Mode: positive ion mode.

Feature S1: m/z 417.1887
417.1877 / 1000 = precursor; 373.1983 / 111 = C20H30NaO5+ (CO2 lost); 194.9246 / 47
162.0190 / 43; 371.0811 / 36; 109.0653 / 34 = C7H9O+
81.0704 / 32 = C6H9+; 105.0704 / 30 = C8H9+; 107.0859 / 29 = C8H11+
95.0496 / 27 = C6H7O+; 93.0704 / 27 = C7H9+; 79.0549 / 26 = C6H7+
385.1674 / 25; 91.0547 / 24 = C7H7+; 137.0600 / 24 = C8H9O2+
337.1304 / 23; 133.1012 / 23; 119.0858 / 23 = C9H11+
97.0652 / 22 = C6H9O+; 121.1015 / 22; 121.0652 / 21 = C8H9O+
399.2203 / 21; 131.0857 / 21 = C10H11+; 147.0807 / 20 = C10H11O+
135.0806 / 20 = C9H11O+; 143.0856 / 20 = C11H11+; 173.0961 / 19 = C12H13O+
81.0341 / 19 = C5H5O+
C21H30NaO7+; most likely C21H30O7 as [M+Na]+. No structure assigned. (p = 0.91). tR 8.2 min.

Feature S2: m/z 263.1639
263.1642 / 1000 = precursor; 245.1534 / 172 = C16H21O2+ (H2O lost); 119.0858 / 124 = C9H11+ (C7H12O3 lost)
147.0805 / 118 = C10H11O+ (C6H12O2 lost); 161.0960 / 114 = C11H13O+ (C5H10O2 lost); 203.1433 / 107 = C14H19O+ (C2H4O2 lost)
189.0908 / 98 = C12H13O2+ (C4H10O lost); 105.0701 / 97 = C8H9+ (C8H14O3 lost); 121.1015 / 91
203.1068 / 90 = C13H15O2+ (C3H8O lost); 133.1012 / 87; 81.0705 / 86 = C6H9+ (C10H14O3 lost)
157.1011 / 83 = C12H13+ (C4H10O3 lost); 135.0805 / 82 = C9H11O+ (C7H12O2 lost); 107.0858 / 82 = C8H11+ (C8H12O3 lost)
143.0857 / 82 = C11H11+ (C5H12O3 lost); 137.0597 / 76; 93.0704 / 76 = C7H9+ (C9H14O3 lost)
207.1013 / 75; 109.0651 / 75 = C7H9O+ (C9H14O2 lost); 185.1326 / 69 = C14H17+ (C2H6O3 lost)
149.0965 / 67 = C10H13O+ (C6H10O2 lost); 131.0857 / 64 = C10H11+ (C6H12O3 lost); 245.1165 / 64
95.0861 / 63 = C7H11+ (C9H12O3 lost); 145.1012 / 60 = C11H13+ (C5H10O3 lost); 175.1117 / 58 = C12H15O+ (C4H8O2 lost)
171.1165 / 57 = C13H15+ (C3H8O3 lost)
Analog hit: Damsin | C=C1C(=O)OC2C1CCC(C)C1CCC(=O)C12C | [M+H]+ | delta +14.0157 | +CH2. Likely C16H22O3, observed as [M+H]+. Treat the relationship as a lead only. tR 8.2 min.

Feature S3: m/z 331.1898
331.1893 / 1000 = precursor; 107.0859 / 289 = C8H11+; 313.1796 / 283
81.0705 / 232 = C6H9+; 105.0701 / 222 = C8H9+; 93.0703 / 216 = C7H9+
131.0858 / 211 = C10H11+; 109.0652 / 205 = C7H9O+; 119.0857 / 197 = C9H11+
135.0804 / 192 = C9H11O+ (C11H16O3 lost); 95.0861 / 190 = C7H11+; 145.1014 / 176 = C11H13+ (C9H14O4 lost)
91.0547 / 175 = C7H7+; 159.0806 / 174 = C11H11O+ (C9H16O3 lost); 143.0858 / 172 = C11H11+ (C9H16O4 lost)
125.0965 / 164; 133.1014 / 161; 147.0804 / 160 = C10H11O+ (C10H16O3 lost)
171.1166 / 158 = C13H15+ (C7H12O4 lost); 121.0651 / 156 = C8H9O+; 79.0549 / 151 = C6H7+
95.0496 / 149 = C6H7O+; 123.0806 / 145 = C8H11O+; 161.0961 / 143 = C11H13O+ (C9H14O3 lost)
157.1008 / 136 = C12H13+ (C8H14O4 lost); 149.0961 / 134 = C10H13O+ (C10H14O3 lost); 133.0647 / 131 = C9H9O+ (C11H18O3 lost)
151.0755 / 129 = C9H11O2+ (C11H16O2 lost)
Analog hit: 4-Androsten-11beta-ol-3,17-dione | CC12CC(O)C3C(CCC4=CC(=O)CCC43C)C1CCC2=O | [M+H]+ | delta +27.9949 | +CO. Formula C20H26O4, [M+H]+. The link is tentative. tR 8.2 min.

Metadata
Source given for the study: environmental samples
Mass spectrometer: Q Exactive
Extract: PPL solid-phase extraction
Material: seawater dissolved organic matter
Title: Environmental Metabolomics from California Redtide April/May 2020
